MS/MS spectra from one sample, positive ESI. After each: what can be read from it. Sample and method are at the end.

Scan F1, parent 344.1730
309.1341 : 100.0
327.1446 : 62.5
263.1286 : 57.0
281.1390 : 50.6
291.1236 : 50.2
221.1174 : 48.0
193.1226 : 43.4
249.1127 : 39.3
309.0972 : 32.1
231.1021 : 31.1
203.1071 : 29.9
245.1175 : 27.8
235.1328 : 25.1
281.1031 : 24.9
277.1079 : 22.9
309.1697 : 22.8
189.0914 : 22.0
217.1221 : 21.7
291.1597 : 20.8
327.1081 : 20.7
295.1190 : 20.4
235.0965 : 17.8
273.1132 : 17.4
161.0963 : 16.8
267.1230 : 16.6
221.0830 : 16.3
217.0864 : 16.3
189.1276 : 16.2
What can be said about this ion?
Likely formula C16H22O7 ([M+NH4]+, ion C16H26NO7+). Estimated probability 0.97. Elutes at 3.6 min.
Peak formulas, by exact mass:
- 161.0963 = C11H13O+ (loss of C5H13NO6)
- 189.0914 = C12H13O2+ (loss of C4H13NO5)
- 189.1276 = C13H17O+ (loss of C3H9NO6)
- 193.1226 = C12H17O2+ (loss of C4H9NO5)
- 203.1071 = C13H15O2+ (loss of C3H11NO5)
- 217.0864 = C13H13O3+ (loss of C3H13NO4)
- 217.1221 = C14H17O2+ (loss of C2H9NO5)
- 221.1174 = C13H17O3+ (loss of C3H9NO4)
- 231.1021 = C14H15O3+ (loss of C2H11NO4)
- 235.0965 = C13H15O4+ (loss of C3H11NO3)
- 235.1328 = C14H19O3+ (loss of C2H7NO4)
- 245.1175 = C15H17O3+ (loss of CH9NO4)
- 249.1127 = C14H17O4+ (loss of C2H9NO3)
- 263.1286 = C15H19O4+ (loss of CH7NO3)
- 267.1230 = C14H19O5+ (loss of C2H7NO2)
- 273.1132 = C16H17O4+ (loss of H9NO3)
- 277.1079 = C15H17O5+ (loss of CH9NO2)
- 281.1031 = C14H17O6+ (loss of C2H9NO)
- 281.1390 = C15H21O5+ (loss of CH5NO2)
- 291.1236 = C16H19O5+ (loss of 2 H2O + NH3)
- 295.1190 = C15H19O6+ (loss of CH7NO)
- 309.1341 = C16H21O6+ (loss of H2O + NH3)
- 327.1446 = C16H23O7+ (loss of NH3)

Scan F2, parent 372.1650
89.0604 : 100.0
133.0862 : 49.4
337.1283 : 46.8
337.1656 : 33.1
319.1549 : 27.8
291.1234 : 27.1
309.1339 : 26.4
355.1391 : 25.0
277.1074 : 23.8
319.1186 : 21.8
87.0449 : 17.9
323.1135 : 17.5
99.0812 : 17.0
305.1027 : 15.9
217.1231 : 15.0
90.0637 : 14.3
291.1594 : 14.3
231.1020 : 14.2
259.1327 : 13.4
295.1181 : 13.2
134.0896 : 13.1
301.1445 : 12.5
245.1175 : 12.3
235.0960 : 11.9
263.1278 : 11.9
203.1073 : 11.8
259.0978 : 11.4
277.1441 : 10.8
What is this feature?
Likely formula C17H22O8 ([M+NH4]+, ion C17H26NO8+). Estimated probability 0.95. Elutes at 3.7 min.
Peak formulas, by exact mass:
- 87.0449 = C4H7O2+
- 89.0604 = C4H9O2+
- 99.0812 = C6H11O+
- 133.0862 = C6H13O3+
- 203.1073 = C13H15O2+ (loss of C4H11NO6)
- 217.1231 = C14H17O2+ (loss of C3H9NO6)
- 231.1020 = C14H15O3+ (loss of C3H11NO5)
- 245.1175 = C15H17O3+ (loss of C2H9NO5)
- 259.0978 = C15H15O4+ (loss of C2H11NO4)
- 259.1327 = C16H19O3+ (loss of CH7NO5)
- 263.1278 = C15H19O4+ (loss of C2H7NO4)
- 277.1074 = C15H17O5+ (loss of C2H9NO3)
- 277.1441 = C16H21O4+ (loss of CH5NO4)
- 291.1234 = C16H19O5+ (loss of CH7NO3)
- 295.1181 = C15H19O6+ (loss of C2H7NO2)
- 305.1027 = C16H17O6+ (loss of CH9NO2)
- 309.1339 = C16H21O6+ (loss of CH5NO2)
- 319.1186 = C17H19O6+ (loss of 2 H2O + NH3)
- 323.1135 = C16H19O7+ (loss of CH7NO)
- 337.1283 = C17H21O7+ (loss of H2O + NH3)
- 355.1391 = C17H23O8+ (loss of NH3)

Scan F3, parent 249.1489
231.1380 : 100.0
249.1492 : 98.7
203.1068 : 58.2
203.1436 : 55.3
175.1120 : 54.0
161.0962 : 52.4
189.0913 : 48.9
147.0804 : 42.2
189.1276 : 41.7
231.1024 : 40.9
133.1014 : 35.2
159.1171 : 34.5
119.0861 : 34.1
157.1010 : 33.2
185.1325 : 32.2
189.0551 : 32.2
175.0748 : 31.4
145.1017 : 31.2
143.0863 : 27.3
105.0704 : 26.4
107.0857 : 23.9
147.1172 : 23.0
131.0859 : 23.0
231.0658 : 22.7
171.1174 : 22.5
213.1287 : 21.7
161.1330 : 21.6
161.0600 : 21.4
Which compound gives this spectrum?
Composition C15H21O3+; not identified further. Estimated probability 1.00. Elutes at 3.6 min.
Peak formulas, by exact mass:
- 105.0704 = C8H9+ (loss of C7H12O3)
- 107.0857 = C8H11+ (loss of C7H10O3)
- 119.0861 = C9H11+ (loss of C6H10O3)
- 131.0859 = C10H11+ (loss of C5H10O3)
- 133.1014 = C10H13+ (loss of C5H8O3)
- 143.0863 = C11H11+ (loss of C4H10O3)
- 145.1017 = C11H13+ (loss of C4H8O3)
- 147.0804 = C10H11O+ (loss of C5H10O2)
- 147.1172 = C11H15+ (loss of C4H6O3)
- 157.1010 = C12H13+ (loss of C3H8O3)
- 159.1171 = C12H15+ (loss of C3H6O3)
- 161.0600 = C10H9O2+ (loss of C5H12O)
- 161.0962 = C11H13O+ (loss of C4H8O2)
- 161.1330 = C12H17+ (loss of C3H4O3)
- 171.1174 = C13H15+ (loss of C2H6O3)
- 175.1120 = C12H15O+ (loss of C3H6O2)
- 185.1325 = C14H17+ (loss of CH2O2 + H2O)
- 189.0913 = C12H13O2+ (loss of C3H8O)
- 189.1276 = C13H17O+ (loss of C2H4O2)
- 203.1068 = C13H15O2+ (loss of C2H6O)
- 203.1436 = C14H19O+ (loss of CH2O2)
- 213.1287 = C15H17O+ (loss of 2 H2O)
- 231.1380 = C15H19O2+ (loss of H2O)
- 249.1492 = C15H21O3+ (precursor)

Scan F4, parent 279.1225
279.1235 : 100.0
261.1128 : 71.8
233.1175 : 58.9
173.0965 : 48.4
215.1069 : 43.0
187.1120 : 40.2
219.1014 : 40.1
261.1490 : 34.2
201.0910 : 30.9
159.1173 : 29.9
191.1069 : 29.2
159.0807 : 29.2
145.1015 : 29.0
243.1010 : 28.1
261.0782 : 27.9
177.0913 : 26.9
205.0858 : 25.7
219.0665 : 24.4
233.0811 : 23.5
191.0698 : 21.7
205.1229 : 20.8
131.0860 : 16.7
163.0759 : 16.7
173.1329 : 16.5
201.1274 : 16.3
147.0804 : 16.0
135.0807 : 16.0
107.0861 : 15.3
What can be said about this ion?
Composition C15H19O5+; not identified further. Estimated probability 1.00. Elutes at 3.6 min.
Peak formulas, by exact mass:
- 107.0861 = C8H11+ (loss of C7H8O5)
- 131.0860 = C10H11+ (loss of C5H8O5)
- 135.0807 = C9H11O+ (loss of C6H8O4)
- 145.1015 = C11H13+ (loss of C4H6O5)
- 147.0804 = C10H11O+ (loss of C5H8O4)
- 159.0807 = C11H11O+ (loss of C4H8O4)
- 159.1173 = C12H15+ (loss of C3H4O5)
- 163.0759 = C10H11O2+ (loss of C5H8O3)
- 173.0965 = C12H13O+ (loss of C3H6O4)
- 173.1329 = C13H17+ (loss of C2H2O5)
- 177.0913 = C11H13O2+ (loss of C4H6O3)
- 187.1120 = C13H15O+ (loss of C2H4O4)
- 191.1069 = C12H15O2+ (loss of C3H4O3)
- 201.0910 = C13H13O2+ (loss of C2H6O3)
- 201.1274 = C14H17O+ (loss of CH2O4)
- 205.0858 = C12H13O3+ (loss of C3H6O2)
- 205.1229 = C13H17O2+ (loss of C2H2O3)
- 215.1069 = C14H15O2+ (loss of CH2O2 + H2O)
- 219.0665 = C12H11O4+ (loss of C3H8O)
- 219.1014 = C13H15O3+ (loss of C2H4O2)
- 233.0811 = C13H13O4+ (loss of C2H6O)
- 233.1175 = C14H17O3+ (loss of CH2O2)
- 261.1128 = C15H17O4+ (loss of H2O)
- 279.1235 = C15H19O5+ (precursor)

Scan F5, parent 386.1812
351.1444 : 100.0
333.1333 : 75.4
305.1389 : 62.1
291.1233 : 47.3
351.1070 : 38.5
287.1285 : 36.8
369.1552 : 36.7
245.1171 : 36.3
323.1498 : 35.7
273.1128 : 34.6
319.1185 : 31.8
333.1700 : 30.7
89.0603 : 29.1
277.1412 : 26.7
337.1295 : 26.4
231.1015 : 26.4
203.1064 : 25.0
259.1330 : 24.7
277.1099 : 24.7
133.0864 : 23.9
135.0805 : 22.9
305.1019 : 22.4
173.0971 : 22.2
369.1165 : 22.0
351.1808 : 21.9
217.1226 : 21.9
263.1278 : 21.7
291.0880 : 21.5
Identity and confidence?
Likely formula C18H24O8 ([M+NH4]+, ion C18H28NO8+). Estimated probability 0.96. Elutes at 3.6 min.
Peak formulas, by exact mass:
- 89.0603 = C4H9O2+
- 133.0864 = C6H13O3+
- 135.0805 = C9H11O+
- 173.0971 = C12H13O+
- 217.1226 = C14H17O2+ (loss of C4H11NO6)
- 245.1171 = C15H17O3+ (loss of C3H11NO5)
- 259.1330 = C16H19O3+ (loss of C2H9NO5)
- 263.1278 = C15H19O4+ (loss of C3H9NO4)
- 273.1128 = C16H17O4+ (loss of C2H11NO4)
- 287.1285 = C17H19O4+ (loss of CH9NO4)
- 291.0880 = C15H15O6+ (loss of C3H13NO2)
- 291.1233 = C16H19O5+ (loss of C2H9NO3)
- 305.1019 = C16H17O6+ (loss of C2H11NO2)
- 305.1389 = C17H21O5+ (loss of CH7NO3)
- 319.1185 = C17H19O6+ (loss of CH9NO2)
- 323.1498 = C17H23O6+ (loss of CH5NO2)
- 333.1333 = C18H21O6+ (loss of 2 H2O + NH3)
- 337.1295 = C17H21O7+ (loss of CH7NO)
- 351.1444 = C18H23O7+ (loss of H2O + NH3)
- 369.1552 = C18H25O8+ (loss of NH3)

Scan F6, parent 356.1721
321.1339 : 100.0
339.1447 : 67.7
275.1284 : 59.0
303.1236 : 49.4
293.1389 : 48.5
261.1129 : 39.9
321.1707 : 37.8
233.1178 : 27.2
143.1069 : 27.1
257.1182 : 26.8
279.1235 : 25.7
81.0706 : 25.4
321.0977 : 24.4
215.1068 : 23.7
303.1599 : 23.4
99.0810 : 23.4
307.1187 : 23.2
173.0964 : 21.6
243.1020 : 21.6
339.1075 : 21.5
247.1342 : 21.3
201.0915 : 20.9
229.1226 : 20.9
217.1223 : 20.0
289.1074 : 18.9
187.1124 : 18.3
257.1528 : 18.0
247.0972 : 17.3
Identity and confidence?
Likely formula C17H22O7 ([M+NH4]+, ion C17H26NO7+). Estimated probability 0.96. Elutes at 3.6 min.
Peak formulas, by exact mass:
- 81.0706 = C6H9+
- 99.0810 = C6H11O+
- 143.1069 = C8H15O2+
- 173.0964 = C12H13O+ (loss of C5H13NO6)
- 187.1124 = C13H15O+ (loss of C4H11NO6)
- 215.1068 = C14H15O2+ (loss of C3H11NO5)
- 217.1223 = C14H17O2+ (loss of C3H9NO5)
- 229.1226 = C15H17O2+ (loss of C2H9NO5)
- 233.1178 = C14H17O3+ (loss of C3H9NO4)
- 243.1020 = C15H15O3+ (loss of C2H11NO4)
- 247.0972 = C14H15O4+ (loss of C3H11NO3)
- 247.1342 = C15H19O3+ (loss of C2H7NO4)
- 257.1182 = C16H17O3+ (loss of CH9NO4)
- 261.1129 = C15H17O4+ (loss of C2H9NO3)
- 275.1284 = C16H19O4+ (loss of CH7NO3)
- 279.1235 = C15H19O5+ (loss of C2H7NO2)
- 289.1074 = C16H17O5+ (loss of CH9NO2)
- 293.1389 = C16H21O5+ (loss of CH5NO2)
- 303.1236 = C17H19O5+ (loss of 2 H2O + NH3)
- 307.1187 = C16H19O6+ (loss of CH7NO)
- 321.1339 = C17H21O6+ (loss of H2O + NH3)
- 339.1447 = C17H23O7+ (loss of NH3)

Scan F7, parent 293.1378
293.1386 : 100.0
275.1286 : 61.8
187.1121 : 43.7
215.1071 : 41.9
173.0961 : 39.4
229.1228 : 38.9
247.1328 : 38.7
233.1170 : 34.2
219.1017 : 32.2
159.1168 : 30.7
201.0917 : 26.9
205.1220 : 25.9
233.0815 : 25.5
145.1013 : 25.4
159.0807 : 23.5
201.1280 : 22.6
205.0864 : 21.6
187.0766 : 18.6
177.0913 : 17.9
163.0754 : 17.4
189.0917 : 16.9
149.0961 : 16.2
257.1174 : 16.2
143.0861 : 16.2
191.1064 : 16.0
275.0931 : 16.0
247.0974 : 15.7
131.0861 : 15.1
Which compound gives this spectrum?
Composition C16H21O5+; not identified further. Estimated probability 1.00. Elutes at 3.8 min.
Peak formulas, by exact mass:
- 131.0861 = C10H11+ (loss of C6H10O5)
- 143.0861 = C11H11+ (loss of C5H10O5)
- 145.1013 = C11H13+ (loss of C5H8O5)
- 149.0961 = C10H13O+ (loss of C6H8O4)
- 159.0807 = C11H11O+ (loss of C5H10O4)
- 159.1168 = C12H15+ (loss of C4H6O5)
- 163.0754 = C10H11O2+ (loss of C6H10O3)
- 173.0961 = C12H13O+ (loss of C4H8O4)
- 177.0913 = C11H13O2+ (loss of C5H8O3)
- 187.0766 = C12H11O2+ (loss of C4H10O3)
- 187.1121 = C13H15O+ (loss of C3H6O4)
- 189.0917 = C12H13O2+ (loss of C4H8O3)
- 191.1064 = C12H15O2+ (loss of C4H6O3)
- 201.0917 = C13H13O2+ (loss of C3H8O3)
- 201.1280 = C14H17O+ (loss of C2H4O4)
- 205.0864 = C12H13O3+ (loss of C4H8O2)
- 215.1071 = C14H15O2+ (loss of C2H6O3)
- 219.1017 = C13H15O3+ (loss of C3H6O2)
- 229.1228 = C15H17O2+ (loss of CH2O2 + H2O)
- 233.0815 = C13H13O4+ (loss of C3H8O)
- 233.1170 = C14H17O3+ (loss of C2H4O2)
- 247.0974 = C14H15O4+ (loss of C2H6O)
- 247.1328 = C15H19O3+ (loss of CH2O2)
- 257.1174 = C16H17O3+ (loss of 2 H2O)
- 275.1286 = C16H19O4+ (loss of H2O)
- 293.1386 = C16H21O5+ (precursor)

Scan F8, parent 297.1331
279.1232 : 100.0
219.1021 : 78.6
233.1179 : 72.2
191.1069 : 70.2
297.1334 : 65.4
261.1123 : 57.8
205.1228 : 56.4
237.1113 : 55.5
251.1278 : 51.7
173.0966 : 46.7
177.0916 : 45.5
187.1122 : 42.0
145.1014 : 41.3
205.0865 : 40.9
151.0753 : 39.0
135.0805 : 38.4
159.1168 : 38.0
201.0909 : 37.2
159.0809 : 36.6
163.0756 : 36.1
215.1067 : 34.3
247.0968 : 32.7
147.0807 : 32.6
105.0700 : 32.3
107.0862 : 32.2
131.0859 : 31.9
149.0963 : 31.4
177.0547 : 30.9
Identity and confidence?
Composition C15H21O6+; not identified further. Estimated probability 1.00. Elutes at 3.7 min.
Peak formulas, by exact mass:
- 105.0700 = C8H9+ (loss of C7H12O6)
- 107.0862 = C8H11+ (loss of C7H10O6)
- 131.0859 = C10H11+ (loss of C5H10O6)
- 135.0805 = C9H11O+ (loss of C6H10O5)
- 145.1014 = C11H13+ (loss of C4H8O6)
- 147.0807 = C10H11O+ (loss of C5H10O5)
- 149.0963 = C10H13O+ (loss of C5H8O5)
- 151.0753 = C9H11O2+ (loss of C6H10O4)
- 159.0809 = C11H11O+ (loss of C4H10O5)
- 159.1168 = C12H15+ (loss of C3H6O6)
- 163.0756 = C10H11O2+ (loss of C5H10O4)
- 173.0966 = C12H13O+ (loss of C3H8O5)
- 177.0547 = C10H9O3+ (loss of C5H12O3)
- 177.0916 = C11H13O2+ (loss of C4H8O4)
- 187.1122 = C13H15O+ (loss of C2H6O5)
- 191.1069 = C12H15O2+ (loss of C3H6O4)
- 201.0909 = C13H13O2+ (loss of C2H8O4)
- 205.0865 = C12H13O3+ (loss of C3H8O3)
- 205.1228 = C13H17O2+ (loss of C2H4O4)
- 215.1067 = C14H15O2+ (loss of CH6O4)
- 219.1021 = C13H15O3+ (loss of C2H6O3)
- 233.1179 = C14H17O3+ (loss of CH2O2 + H2O)
- 247.0968 = C14H15O4+ (loss of CH6O2)
- 251.1278 = C14H19O4+ (loss of CH2O2)
- 261.1123 = C15H17O4+ (loss of 2 H2O)
- 279.1232 = C15H19O5+ (loss of H2O)
- 297.1334 = C15H21O6+ (precursor)

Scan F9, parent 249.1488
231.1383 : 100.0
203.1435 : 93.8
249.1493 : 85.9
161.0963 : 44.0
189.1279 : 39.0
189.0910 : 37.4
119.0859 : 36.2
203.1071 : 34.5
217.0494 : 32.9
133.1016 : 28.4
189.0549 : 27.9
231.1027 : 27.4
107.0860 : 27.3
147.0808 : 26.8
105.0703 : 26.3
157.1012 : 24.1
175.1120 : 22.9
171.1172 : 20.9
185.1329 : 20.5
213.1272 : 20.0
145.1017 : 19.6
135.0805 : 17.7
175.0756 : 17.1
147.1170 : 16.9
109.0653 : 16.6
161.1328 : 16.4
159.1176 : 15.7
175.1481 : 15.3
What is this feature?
Composition C15H21O3+; not identified further. Estimated probability 0.92. Elutes at 3.7 min.
Peak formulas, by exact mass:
- 105.0703 = C8H9+ (loss of C7H12O3)
- 107.0860 = C8H11+ (loss of C7H10O3)
- 109.0653 = C7H9O+ (loss of C8H12O2)
- 119.0859 = C9H11+ (loss of C6H10O3)
- 133.1016 = C10H13+ (loss of C5H8O3)
- 135.0805 = C9H11O+ (loss of C6H10O2)
- 145.1017 = C11H13+ (loss of C4H8O3)
- 147.0808 = C10H11O+ (loss of C5H10O2)
- 147.1170 = C11H15+ (loss of C4H6O3)
- 157.1012 = C12H13+ (loss of C3H8O3)
- 159.1176 = C12H15+ (loss of C3H6O3)
- 161.0963 = C11H13O+ (loss of C4H8O2)
- 161.1328 = C12H17+ (loss of C3H4O3)
- 171.1172 = C13H15+ (loss of C2H6O3)
- 175.0756 = C11H11O2+ (loss of C4H10O)
- 175.1120 = C12H15O+ (loss of C3H6O2)
- 175.1481 = C13H19+ (loss of C2H2O3)
- 185.1329 = C14H17+ (loss of CH2O2 + H2O)
- 189.0910 = C12H13O2+ (loss of C3H8O)
- 189.1279 = C13H17O+ (loss of C2H4O2)
- 203.1071 = C13H15O2+ (loss of C2H6O)
- 203.1435 = C14H19O+ (loss of CH2O2)
- 213.1272 = C15H17O+ (loss of 2 H2O)
- 231.1383 = C15H19O2+ (loss of H2O)
- 249.1493 = C15H21O3+ (precursor)

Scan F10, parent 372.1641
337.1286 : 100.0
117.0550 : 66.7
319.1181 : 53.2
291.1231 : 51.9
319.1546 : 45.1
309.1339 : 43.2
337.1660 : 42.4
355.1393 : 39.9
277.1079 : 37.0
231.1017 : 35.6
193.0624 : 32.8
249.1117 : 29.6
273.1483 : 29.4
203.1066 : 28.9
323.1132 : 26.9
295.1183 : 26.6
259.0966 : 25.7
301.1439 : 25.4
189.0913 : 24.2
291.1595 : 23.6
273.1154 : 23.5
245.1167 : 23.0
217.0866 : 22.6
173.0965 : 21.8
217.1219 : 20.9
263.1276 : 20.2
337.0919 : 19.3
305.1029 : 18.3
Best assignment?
Likely formula C17H22O8 ([M+NH4]+, ion C17H26NO8+). Estimated probability 0.96. Elutes at 3.5 min.
Peak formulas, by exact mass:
- 117.0550 = C5H9O3+
- 173.0965 = C12H13O+ (loss of C5H13NO7)
- 189.0913 = C12H13O2+ (loss of C5H13NO6)
- 203.1066 = C13H15O2+ (loss of C4H11NO6)
- 231.1017 = C14H15O3+ (loss of C3H11NO5)
- 259.0966 = C15H15O4+ (loss of C2H11NO4)
- 263.1276 = C15H19O4+ (loss of C2H7NO4)
- 277.1079 = C15H17O5+ (loss of C2H9NO3)
- 291.1231 = C16H19O5+ (loss of CH7NO3)
- 295.1183 = C15H19O6+ (loss of C2H7NO2)
- 305.1029 = C16H17O6+ (loss of CH9NO2)
- 309.1339 = C16H21O6+ (loss of CH5NO2)
- 319.1181 = C17H19O6+ (loss of 2 H2O + NH3)
- 323.1132 = C16H19O7+ (loss of CH7NO)
- 337.1286 = C17H21O7+ (loss of H2O + NH3)
- 355.1393 = C17H23O8+ (loss of NH3)

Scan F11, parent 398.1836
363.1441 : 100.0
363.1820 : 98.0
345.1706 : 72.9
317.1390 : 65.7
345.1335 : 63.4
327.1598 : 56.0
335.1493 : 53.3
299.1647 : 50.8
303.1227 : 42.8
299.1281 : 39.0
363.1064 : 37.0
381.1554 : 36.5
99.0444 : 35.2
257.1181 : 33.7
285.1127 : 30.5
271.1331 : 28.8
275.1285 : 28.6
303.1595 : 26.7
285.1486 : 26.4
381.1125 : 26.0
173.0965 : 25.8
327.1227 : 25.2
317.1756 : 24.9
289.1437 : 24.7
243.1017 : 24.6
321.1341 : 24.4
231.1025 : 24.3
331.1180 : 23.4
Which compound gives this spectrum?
Likely formula C19H24O8 ([M+NH4]+, ion C19H28NO8+). Estimated probability 0.93. Elutes at 3.6 min.
Peak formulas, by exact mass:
- 99.0444 = C5H7O2+
- 173.0965 = C12H13O+
- 231.1025 = C14H15O3+ (loss of C5H13NO5)
- 257.1181 = C16H17O3+ (loss of C3H11NO5)
- 271.1331 = C17H19O3+ (loss of C2H9NO5)
- 275.1285 = C16H19O4+ (loss of C3H9NO4)
- 285.1127 = C17H17O4+ (loss of C2H11NO4)
- 285.1486 = C18H21O3+ (loss of CH7NO5)
- 289.1437 = C17H21O4+ (loss of C2H7NO4)
- 299.1281 = C18H19O4+ (loss of CH9NO4)
- 303.1227 = C17H19O5+ (loss of C2H9NO3)
- 303.1595 = C18H23O4+ (loss of CH5NO4)
- 317.1390 = C18H21O5+ (loss of CH7NO3)
- 321.1341 = C17H21O6+ (loss of C2H7NO2)
- 327.1227 = C19H19O5+ (loss of H9NO3)
- 331.1180 = C18H19O6+ (loss of CH9NO2)
- 335.1493 = C18H23O6+ (loss of CH5NO2)
- 345.1335 = C19H21O6+ (loss of 2 H2O + NH3)
- 363.1441 = C19H23O7+ (loss of H2O + NH3)
- 381.1554 = C19H25O8+ (loss of NH3)

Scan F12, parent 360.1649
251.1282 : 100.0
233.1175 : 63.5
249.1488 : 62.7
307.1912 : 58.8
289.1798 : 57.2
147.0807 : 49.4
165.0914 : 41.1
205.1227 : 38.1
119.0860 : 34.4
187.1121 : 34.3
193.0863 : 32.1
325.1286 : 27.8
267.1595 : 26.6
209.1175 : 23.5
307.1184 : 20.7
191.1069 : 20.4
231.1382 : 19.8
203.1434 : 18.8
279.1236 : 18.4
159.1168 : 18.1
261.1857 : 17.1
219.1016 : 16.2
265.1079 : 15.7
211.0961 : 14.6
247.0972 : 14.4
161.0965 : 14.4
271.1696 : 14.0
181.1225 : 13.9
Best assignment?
Likely formula C16H22O8 ([M+NH4]+, ion C16H26NO8+). Estimated probability 0.99. Elutes at 3.6 min.
Peak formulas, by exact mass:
- 119.0860 = C9H11+
- 147.0807 = C10H11O+
- 159.1168 = C12H15+
- 161.0965 = C11H13O+ (loss of C5H13NO7)
- 165.0914 = C10H13O2+ (loss of C6H13NO6)
- 181.1225 = C11H17O2+ (loss of C5H9NO6)
- 187.1121 = C13H15O+ (loss of C3H11NO7)
- 191.1069 = C12H15O2+ (loss of C4H11NO6)
- 193.0863 = C11H13O3+ (loss of C5H13NO5)
- 203.1434 = C14H19O+ (loss of C2H7NO7)
- 205.1227 = C13H17O2+ (loss of C3H9NO6)
- 209.1175 = C12H17O3+ (loss of C4H9NO5)
- 219.1016 = C13H15O3+ (loss of C3H11NO5)
- 231.1382 = C15H19O2+ (loss of CH7NO6)
- 233.1175 = C14H17O3+ (loss of C2H9NO5)
- 247.0972 = C14H15O4+ (loss of C2H11NO4)
- 249.1488 = C15H21O3+ (loss of CH5NO5)
- 251.1282 = C14H19O4+ (loss of C2H7NO4)
- 265.1079 = C14H17O5+ (loss of C2H9NO3)
- 267.1595 = C15H23O4+ (loss of CH3NO4)
- 279.1236 = C15H19O5+ (loss of CH7NO3)
- 307.1184 = C16H19O6+ (loss of 2 H2O + NH3)
- 325.1286 = C16H21O7+ (loss of H2O + NH3)

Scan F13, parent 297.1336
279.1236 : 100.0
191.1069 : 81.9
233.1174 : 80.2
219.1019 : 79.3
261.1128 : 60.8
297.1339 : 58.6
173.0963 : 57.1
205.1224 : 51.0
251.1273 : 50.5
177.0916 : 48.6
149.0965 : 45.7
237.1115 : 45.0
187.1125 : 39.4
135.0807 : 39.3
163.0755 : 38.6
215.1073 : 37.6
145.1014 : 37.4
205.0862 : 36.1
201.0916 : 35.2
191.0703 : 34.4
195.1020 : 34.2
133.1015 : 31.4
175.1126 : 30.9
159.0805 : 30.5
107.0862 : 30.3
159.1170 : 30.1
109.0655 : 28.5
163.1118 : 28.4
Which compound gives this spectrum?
Composition C15H21O6+; not identified further. Estimated probability 1.00. Elutes at 3.6 min.
Peak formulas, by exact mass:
- 107.0862 = C8H11+ (loss of C7H10O6)
- 109.0655 = C7H9O+ (loss of C8H12O5)
- 133.1015 = C10H13+ (loss of C5H8O6)
- 135.0807 = C9H11O+ (loss of C6H10O5)
- 145.1014 = C11H13+ (loss of C4H8O6)
- 149.0965 = C10H13O+ (loss of C5H8O5)
- 159.0805 = C11H11O+ (loss of C4H10O5)
- 159.1170 = C12H15+ (loss of C3H6O6)
- 163.0755 = C10H11O2+ (loss of C5H10O4)
- 163.1118 = C11H15O+ (loss of C4H6O5)
- 173.0963 = C12H13O+ (loss of C3H8O5)
- 175.1126 = C12H15O+ (loss of C3H6O5)
- 177.0916 = C11H13O2+ (loss of C4H8O4)
- 187.1125 = C13H15O+ (loss of C2H6O5)
- 191.0703 = C11H11O3+ (loss of C4H10O3)
- 191.1069 = C12H15O2+ (loss of C3H6O4)
- 195.1020 = C11H15O3+ (loss of C4H6O3)
- 201.0916 = C13H13O2+ (loss of C2H8O4)
- 205.0862 = C12H13O3+ (loss of C3H8O3)
- 205.1224 = C13H17O2+ (loss of C2H4O4)
- 215.1073 = C14H15O2+ (loss of CH6O4)
- 219.1019 = C13H15O3+ (loss of C2H6O3)
- 233.1174 = C14H17O3+ (loss of CH2O2 + H2O)
- 261.1128 = C15H17O4+ (loss of 2 H2O)
- 279.1236 = C15H19O5+ (loss of H2O)
- 297.1339 = C15H21O6+ (precursor)

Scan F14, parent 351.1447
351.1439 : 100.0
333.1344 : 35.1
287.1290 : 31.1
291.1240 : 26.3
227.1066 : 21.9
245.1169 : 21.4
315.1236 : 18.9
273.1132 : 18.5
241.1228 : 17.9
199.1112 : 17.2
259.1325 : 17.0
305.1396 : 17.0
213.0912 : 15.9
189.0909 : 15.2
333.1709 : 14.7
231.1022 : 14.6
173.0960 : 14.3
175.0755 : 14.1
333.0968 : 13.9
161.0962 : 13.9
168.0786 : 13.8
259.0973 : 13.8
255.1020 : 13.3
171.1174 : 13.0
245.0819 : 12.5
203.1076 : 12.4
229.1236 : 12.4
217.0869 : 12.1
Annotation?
Likely formula C18H22O7 ([M+H]+, ion C18H23O7+). Estimated probability 0.91. Elutes at 3.5 min.
Peak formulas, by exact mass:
- 161.0962 = C11H13O+ (loss of C7H10O6)
- 168.0786 = C9H12O3+•
- 171.1174 = C13H15+ (loss of C5H8O7)
- 173.0960 = C12H13O+ (loss of C6H10O6)
- 175.0755 = C11H11O2+ (loss of C7H12O5)
- 189.0909 = C12H13O2+ (loss of C6H10O5)
- 203.1076 = C13H15O2+ (loss of C5H8O5)
- 213.0912 = C14H13O2+ (loss of C4H10O5)
- 217.0869 = C13H13O3+ (loss of C5H10O4)
- 227.1066 = C15H15O2+ (loss of C3H8O5)
- 229.1236 = C15H17O2+ (loss of C3H6O5)
- 231.1022 = C14H15O3+ (loss of C4H8O4)
- 241.1228 = C16H17O2+ (loss of C2H6O5)
- 245.0819 = C14H13O4+ (loss of C4H10O3)
- 255.1020 = C16H15O3+ (loss of C2H8O4)
- 259.0973 = C15H15O4+ (loss of C3H8O3)
- 273.1132 = C16H17O4+ (loss of C2H6O3)
- 287.1290 = C17H19O4+ (loss of CH2O2 + H2O)
- 291.1240 = C16H19O5+ (loss of C2H4O2)
- 305.1396 = C17H21O5+ (loss of CH2O2)
- 315.1236 = C18H19O5+ (loss of 2 H2O)
- 333.1344 = C18H21O6+ (loss of H2O)
- 351.1439 = C18H23O7+ (precursor)

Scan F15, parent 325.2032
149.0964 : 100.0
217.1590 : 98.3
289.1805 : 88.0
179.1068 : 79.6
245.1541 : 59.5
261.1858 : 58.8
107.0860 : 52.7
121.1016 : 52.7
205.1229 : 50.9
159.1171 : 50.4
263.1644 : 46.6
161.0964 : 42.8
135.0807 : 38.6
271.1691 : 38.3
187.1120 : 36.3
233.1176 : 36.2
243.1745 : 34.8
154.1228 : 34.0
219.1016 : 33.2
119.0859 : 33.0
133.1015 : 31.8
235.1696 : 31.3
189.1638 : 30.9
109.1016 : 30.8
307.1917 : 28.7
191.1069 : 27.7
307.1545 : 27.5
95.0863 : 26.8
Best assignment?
Composition C18H29O5+; not identified further. Estimated probability 1.00. Elutes at 3.8 min.
Peak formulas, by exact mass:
- 95.0863 = C7H11+
- 107.0860 = C8H11+
- 109.1016 = C8H13+
- 119.0859 = C9H11+
- 121.1016 = C9H13+
- 133.1015 = C10H13+ (loss of C8H16O5)
- 135.0807 = C9H11O+ (loss of C9H18O4)
- 149.0964 = C10H13O+ (loss of C8H16O4)
- 159.1171 = C12H15+ (loss of C6H14O5)
- 161.0964 = C11H13O+ (loss of C7H16O4)
- 179.1068 = C11H15O2+ (loss of C7H14O3)
- 189.1638 = C14H21+ (loss of C4H8O5)
- 191.1069 = C12H15O2+ (loss of C6H14O3)
- 205.1229 = C13H17O2+ (loss of C5H12O3)
- 217.1590 = C15H21O+ (loss of C3H8O4)
- 235.1696 = C15H23O2+ (loss of C3H6O3)
- 243.1745 = C17H23O+ (loss of CH6O4)
- 245.1541 = C16H21O2+ (loss of C2H8O3)
- 261.1858 = C17H25O2+ (loss of CH2O2 + H2O)
- 263.1644 = C16H23O3+ (loss of C2H6O2)
- 271.1691 = C18H23O2+ (loss of 3 H2O)
- 289.1805 = C18H25O3+ (loss of 2 H2O)
- 307.1917 = C18H27O4+ (loss of H2O)

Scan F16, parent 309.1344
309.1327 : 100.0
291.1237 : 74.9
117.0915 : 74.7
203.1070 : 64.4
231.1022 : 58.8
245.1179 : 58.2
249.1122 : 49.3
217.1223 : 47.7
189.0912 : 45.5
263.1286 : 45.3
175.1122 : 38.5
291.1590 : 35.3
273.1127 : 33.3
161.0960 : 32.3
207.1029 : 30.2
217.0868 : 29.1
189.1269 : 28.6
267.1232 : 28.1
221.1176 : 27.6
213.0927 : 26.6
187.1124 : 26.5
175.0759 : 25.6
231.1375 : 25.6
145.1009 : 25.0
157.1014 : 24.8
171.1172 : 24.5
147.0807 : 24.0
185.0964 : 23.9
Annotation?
Composition C16H21O6+; not identified further. Estimated probability 0.98. Elutes at 3.7 min.
Peak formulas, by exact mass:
- 117.0915 = C6H13O2+ (loss of C10H8O4)
- 145.1009 = C11H13+ (loss of C5H8O6)
- 147.0807 = C10H11O+ (loss of C6H10O5)
- 157.1014 = C12H13+ (loss of C4H8O6)
- 161.0960 = C11H13O+ (loss of C5H8O5)
- 171.1172 = C13H15+ (loss of C3H6O6)
- 175.0759 = C11H11O2+ (loss of C5H10O4)
- 175.1122 = C12H15O+ (loss of C4H6O5)
- 185.0964 = C13H13O+ (loss of C3H8O5)
- 187.1124 = C13H15O+ (loss of C3H6O5)
- 189.0912 = C12H13O2+ (loss of C4H8O4)
- 203.1070 = C13H15O2+ (loss of C3H6O4)
- 207.1029 = C12H15O3+ (loss of C4H6O3)
- 213.0927 = C14H13O2+ (loss of C2H8O4)
- 217.0868 = C13H13O3+ (loss of C3H8O3)
- 217.1223 = C14H17O2+ (loss of C2H4O4)
- 221.1176 = C13H17O3+ (loss of C3H4O3)
- 231.1022 = C14H15O3+ (loss of C2H6O3)
- 245.1179 = C15H17O3+ (loss of CH2O2 + H2O)
- 249.1122 = C14H17O4+ (loss of C2H4O2)
- 263.1286 = C15H19O4+ (loss of CH2O2)
- 267.1232 = C14H19O5+ (loss of C2H2O)
- 273.1127 = C16H17O4+ (loss of 2 H2O)
- 291.1237 = C16H19O5+ (loss of H2O)
- 309.1327 = C16H21O6+ (precursor)

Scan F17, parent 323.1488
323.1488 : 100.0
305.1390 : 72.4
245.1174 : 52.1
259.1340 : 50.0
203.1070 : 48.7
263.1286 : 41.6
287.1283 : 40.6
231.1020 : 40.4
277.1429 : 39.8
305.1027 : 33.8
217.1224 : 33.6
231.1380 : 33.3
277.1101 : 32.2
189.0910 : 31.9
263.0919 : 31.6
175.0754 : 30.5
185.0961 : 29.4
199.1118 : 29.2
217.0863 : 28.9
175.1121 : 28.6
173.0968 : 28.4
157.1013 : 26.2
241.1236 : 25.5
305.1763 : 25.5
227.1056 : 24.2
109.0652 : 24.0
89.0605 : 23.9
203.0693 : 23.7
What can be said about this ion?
Composition C17H23O6+; not identified further. Estimated probability 1.00. Elutes at 3.7 min.
Peak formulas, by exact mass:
- 89.0605 = C4H9O2+
- 109.0652 = C7H9O+
- 157.1013 = C12H13+ (loss of C5H10O6)
- 173.0968 = C12H13O+ (loss of C5H10O5)
- 175.0754 = C11H11O2+ (loss of C6H12O4)
- 175.1121 = C12H15O+ (loss of C5H8O5)
- 185.0961 = C13H13O+ (loss of C4H10O5)
- 189.0910 = C12H13O2+ (loss of C5H10O4)
- 199.1118 = C14H15O+ (loss of C3H8O5)
- 203.1070 = C13H15O2+ (loss of C4H8O4)
- 217.0863 = C13H13O3+ (loss of C4H10O3)
- 217.1224 = C14H17O2+ (loss of C3H6O4)
- 231.1020 = C14H15O3+ (loss of C3H8O3)
- 231.1380 = C15H19O2+ (loss of C2H4O4)
- 241.1236 = C16H17O2+ (loss of CH6O4)
- 245.1174 = C15H17O3+ (loss of C2H6O3)
- 259.1340 = C16H19O3+ (loss of CH2O2 + H2O)
- 263.0919 = C14H15O5+ (loss of C3H8O)
- 263.1286 = C15H19O4+ (loss of C2H4O2)
- 287.1283 = C17H19O4+ (loss of 2 H2O)
- 305.1390 = C17H21O5+ (loss of H2O)
- 323.1488 = C17H23O6+ (precursor)

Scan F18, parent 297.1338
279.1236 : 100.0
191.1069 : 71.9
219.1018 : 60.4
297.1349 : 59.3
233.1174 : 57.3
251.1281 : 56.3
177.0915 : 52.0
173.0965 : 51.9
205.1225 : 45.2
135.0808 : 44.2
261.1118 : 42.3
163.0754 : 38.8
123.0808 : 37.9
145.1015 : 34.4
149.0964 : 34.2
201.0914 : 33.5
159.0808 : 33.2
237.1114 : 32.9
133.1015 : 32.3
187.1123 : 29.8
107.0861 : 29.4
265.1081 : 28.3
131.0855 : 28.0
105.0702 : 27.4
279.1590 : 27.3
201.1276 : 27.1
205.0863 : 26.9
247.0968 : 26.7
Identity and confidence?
Composition C15H21O6+; not identified further. Estimated probability 1.00. Elutes at 3.8 min.
Peak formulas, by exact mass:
- 105.0702 = C8H9+ (loss of C7H12O6)
- 107.0861 = C8H11+ (loss of C7H10O6)
- 123.0808 = C8H11O+ (loss of C7H10O5)
- 131.0855 = C10H11+ (loss of C5H10O6)
- 133.1015 = C10H13+ (loss of C5H8O6)
- 135.0808 = C9H11O+ (loss of C6H10O5)
- 145.1015 = C11H13+ (loss of C4H8O6)
- 149.0964 = C10H13O+ (loss of C5H8O5)
- 159.0808 = C11H11O+ (loss of C4H10O5)
- 163.0754 = C10H11O2+ (loss of C5H10O4)
- 173.0965 = C12H13O+ (loss of C3H8O5)
- 177.0915 = C11H13O2+ (loss of C4H8O4)
- 187.1123 = C13H15O+ (loss of C2H6O5)
- 191.1069 = C12H15O2+ (loss of C3H6O4)
- 201.0914 = C13H13O2+ (loss of C2H8O4)
- 201.1276 = C14H17O+ (loss of CH4O5)
- 205.0863 = C12H13O3+ (loss of C3H8O3)
- 205.1225 = C13H17O2+ (loss of C2H4O4)
- 219.1018 = C13H15O3+ (loss of C2H6O3)
- 233.1174 = C14H17O3+ (loss of CH2O2 + H2O)
- 247.0968 = C14H15O4+ (loss of CH6O2)
- 251.1281 = C14H19O4+ (loss of CH2O2)
- 265.1081 = C14H17O5+ (loss of CH4O)
- 279.1236 = C15H19O5+ (loss of H2O)
- 297.1349 = C15H21O6+ (precursor)

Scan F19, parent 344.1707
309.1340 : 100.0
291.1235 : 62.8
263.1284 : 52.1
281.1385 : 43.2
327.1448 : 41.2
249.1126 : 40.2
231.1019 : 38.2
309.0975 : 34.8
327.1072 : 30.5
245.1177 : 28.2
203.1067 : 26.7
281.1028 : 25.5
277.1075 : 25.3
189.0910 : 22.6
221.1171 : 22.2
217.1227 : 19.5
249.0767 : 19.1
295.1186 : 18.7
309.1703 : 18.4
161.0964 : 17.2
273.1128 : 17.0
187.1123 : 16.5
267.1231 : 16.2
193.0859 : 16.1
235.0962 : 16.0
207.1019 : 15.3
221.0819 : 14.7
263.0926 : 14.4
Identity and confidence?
Likely formula C16H22O7 ([M+NH4]+, ion C16H26NO7+). Estimated probability 0.98. Elutes at 3.5 min.
Peak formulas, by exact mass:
- 161.0964 = C11H13O+ (loss of C5H13NO6)
- 187.1123 = C13H15O+ (loss of C3H11NO6)
- 189.0910 = C12H13O2+ (loss of C4H13NO5)
- 193.0859 = C11H13O3+ (loss of C5H13NO4)
- 203.1067 = C13H15O2+ (loss of C3H11NO5)
- 207.1019 = C12H15O3+ (loss of C4H11NO4)
- 217.1227 = C14H17O2+ (loss of C2H9NO5)
- 221.1171 = C13H17O3+ (loss of C3H9NO4)
- 231.1019 = C14H15O3+ (loss of C2H11NO4)
- 235.0962 = C13H15O4+ (loss of C3H11NO3)
- 245.1177 = C15H17O3+ (loss of CH9NO4)
- 249.0767 = C13H13O5+ (loss of C3H13NO2)
- 249.1126 = C14H17O4+ (loss of C2H9NO3)
- 263.0926 = C14H15O5+ (loss of C2H11NO2)
- 263.1284 = C15H19O4+ (loss of CH7NO3)
- 267.1231 = C14H19O5+ (loss of C2H7NO2)
- 273.1128 = C16H17O4+ (loss of H9NO3)
- 277.1075 = C15H17O5+ (loss of CH9NO2)
- 281.1028 = C14H17O6+ (loss of C2H9NO)
- 281.1385 = C15H21O5+ (loss of CH5NO2)
- 291.1235 = C16H19O5+ (loss of 2 H2O + NH3)
- 295.1186 = C15H19O6+ (loss of CH7NO)
- 309.1340 = C16H21O6+ (loss of H2O + NH3)
- 327.1448 = C16H23O7+ (loss of NH3)

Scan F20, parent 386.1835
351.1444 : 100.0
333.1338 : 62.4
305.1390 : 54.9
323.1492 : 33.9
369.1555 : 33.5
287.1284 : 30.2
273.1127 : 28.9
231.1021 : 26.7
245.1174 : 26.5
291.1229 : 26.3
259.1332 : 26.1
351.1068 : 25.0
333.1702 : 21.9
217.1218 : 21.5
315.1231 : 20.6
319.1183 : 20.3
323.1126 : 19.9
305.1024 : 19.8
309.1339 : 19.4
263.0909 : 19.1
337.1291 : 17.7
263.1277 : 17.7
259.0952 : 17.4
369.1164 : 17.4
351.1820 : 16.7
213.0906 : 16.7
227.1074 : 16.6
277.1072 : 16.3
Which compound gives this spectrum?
Likely formula C18H24O8 ([M+NH4]+, ion C18H28NO8+). Estimated probability 0.98. Elutes at 3.5 min.
Peak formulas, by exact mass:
- 227.1074 = C15H15O2+ (loss of C3H13NO6)
- 245.1174 = C15H17O3+ (loss of C3H11NO5)
- 259.1332 = C16H19O3+ (loss of C2H9NO5)
- 263.1277 = C15H19O4+ (loss of C3H9NO4)
- 273.1127 = C16H17O4+ (loss of C2H11NO4)
- 277.1072 = C15H17O5+ (loss of C3H11NO3)
- 287.1284 = C17H19O4+ (loss of CH9NO4)
- 291.1229 = C16H19O5+ (loss of C2H9NO3)
- 305.1024 = C16H17O6+ (loss of C2H11NO2)
- 305.1390 = C17H21O5+ (loss of CH7NO3)
- 309.1339 = C16H21O6+ (loss of C2H7NO2)
- 315.1231 = C18H19O5+ (loss of H9NO3)
- 319.1183 = C17H19O6+ (loss of CH9NO2)
- 323.1126 = C16H19O7+ (loss of C2H9NO)
- 323.1492 = C17H23O6+ (loss of CH5NO2)
- 333.1338 = C18H21O6+ (loss of 2 H2O + NH3)
- 337.1291 = C17H21O7+ (loss of CH7NO)
- 351.1444 = C18H23O7+ (loss of H2O + NH3)
- 369.1555 = C18H25O8+ (loss of NH3)

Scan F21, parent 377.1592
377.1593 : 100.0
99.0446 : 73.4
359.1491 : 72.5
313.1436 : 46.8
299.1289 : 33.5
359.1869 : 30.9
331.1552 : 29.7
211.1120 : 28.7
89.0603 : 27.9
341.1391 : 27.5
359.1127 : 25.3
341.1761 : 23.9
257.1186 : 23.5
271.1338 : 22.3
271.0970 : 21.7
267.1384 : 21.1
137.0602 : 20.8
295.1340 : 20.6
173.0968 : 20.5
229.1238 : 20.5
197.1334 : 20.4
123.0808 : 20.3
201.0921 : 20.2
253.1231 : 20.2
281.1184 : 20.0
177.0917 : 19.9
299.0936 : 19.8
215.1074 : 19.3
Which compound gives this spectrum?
Composition C20H25O7+; not identified further. Estimated probability 1.00. Elutes at 3.7 min.
Peak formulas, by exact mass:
- 89.0603 = C4H9O2+
- 99.0446 = C5H7O2+
- 123.0808 = C8H11O+
- 137.0602 = C8H9O2+
- 173.0968 = C12H13O+
- 177.0917 = C11H13O2+
- 197.1334 = C15H17+ (loss of C5H8O7)
- 201.0921 = C13H13O2+ (loss of C7H12O5)
- 211.1120 = C15H15O+ (loss of C5H10O6)
- 215.1074 = C14H15O2+ (loss of C6H10O5)
- 229.1238 = C15H17O2+ (loss of C5H8O5)
- 253.1231 = C17H17O2+ (loss of C3H8O5)
- 257.1186 = C16H17O3+ (loss of C4H8O4)
- 267.1384 = C18H19O2+ (loss of C2H6O5)
- 271.0970 = C16H15O4+ (loss of C4H10O3)
- 271.1338 = C17H19O3+ (loss of C3H6O4)
- 281.1184 = C18H17O3+ (loss of C2H8O4)
- 295.1340 = C19H19O3+ (loss of CH6O4)
- 299.0936 = C17H15O5+ (loss of C3H10O2)
- 299.1289 = C18H19O4+ (loss of C2H6O3)
- 313.1436 = C19H21O4+ (loss of CH2O2 + H2O)
- 331.1552 = C19H23O5+ (loss of CH2O2)
- 341.1391 = C20H21O5+ (loss of 2 H2O)
- 359.1491 = C20H23O6+ (loss of H2O)
- 377.1593 = C20H25O7+ (precursor)

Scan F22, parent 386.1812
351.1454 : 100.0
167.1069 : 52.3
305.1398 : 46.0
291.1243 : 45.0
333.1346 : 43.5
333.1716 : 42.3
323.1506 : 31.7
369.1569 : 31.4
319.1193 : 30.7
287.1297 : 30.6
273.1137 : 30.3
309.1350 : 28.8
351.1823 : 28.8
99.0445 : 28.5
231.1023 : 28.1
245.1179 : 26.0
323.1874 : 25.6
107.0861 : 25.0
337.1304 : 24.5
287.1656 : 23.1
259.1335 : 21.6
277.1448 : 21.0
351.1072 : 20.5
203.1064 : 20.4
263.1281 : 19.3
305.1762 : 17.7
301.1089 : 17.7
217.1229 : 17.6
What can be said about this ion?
Likely formula C18H24O8 ([M+NH4]+, ion C18H28NO8+). Estimated probability 0.96. Elutes at 3.8 min.
Peak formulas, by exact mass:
- 99.0445 = C5H7O2+
- 107.0861 = C8H11+
- 167.1069 = C10H15O2+
- 217.1229 = C14H17O2+ (loss of C4H11NO6)
- 245.1179 = C15H17O3+ (loss of C3H11NO5)
- 259.1335 = C16H19O3+ (loss of C2H9NO5)
- 263.1281 = C15H19O4+ (loss of C3H9NO4)
- 273.1137 = C16H17O4+ (loss of C2H11NO4)
- 277.1448 = C16H21O4+ (loss of C2H7NO4)
- 287.1297 = C17H19O4+ (loss of CH9NO4)
- 291.1243 = C16H19O5+ (loss of C2H9NO3)
- 301.1089 = C17H17O5+ (loss of CH11NO3)
- 305.1398 = C17H21O5+ (loss of CH7NO3)
- 309.1350 = C16H21O6+ (loss of C2H7NO2)
- 319.1193 = C17H19O6+ (loss of CH9NO2)
- 323.1506 = C17H23O6+ (loss of CH5NO2)
- 333.1346 = C18H21O6+ (loss of 2 H2O + NH3)
- 337.1304 = C17H21O7+ (loss of CH7NO)
- 351.1454 = C18H23O7+ (loss of H2O + NH3)
- 369.1569 = C18H25O8+ (loss of NH3)

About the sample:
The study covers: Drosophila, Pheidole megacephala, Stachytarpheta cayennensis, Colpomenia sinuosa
Acquired on: Q Exactive
Preparation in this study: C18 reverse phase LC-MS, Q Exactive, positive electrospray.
Extract: methanol (100%)
Material: seawater dissolved organic matter
Method: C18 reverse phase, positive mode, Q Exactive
Latitude and longitude as deposited: 21.59 N, 157.96 W
Study: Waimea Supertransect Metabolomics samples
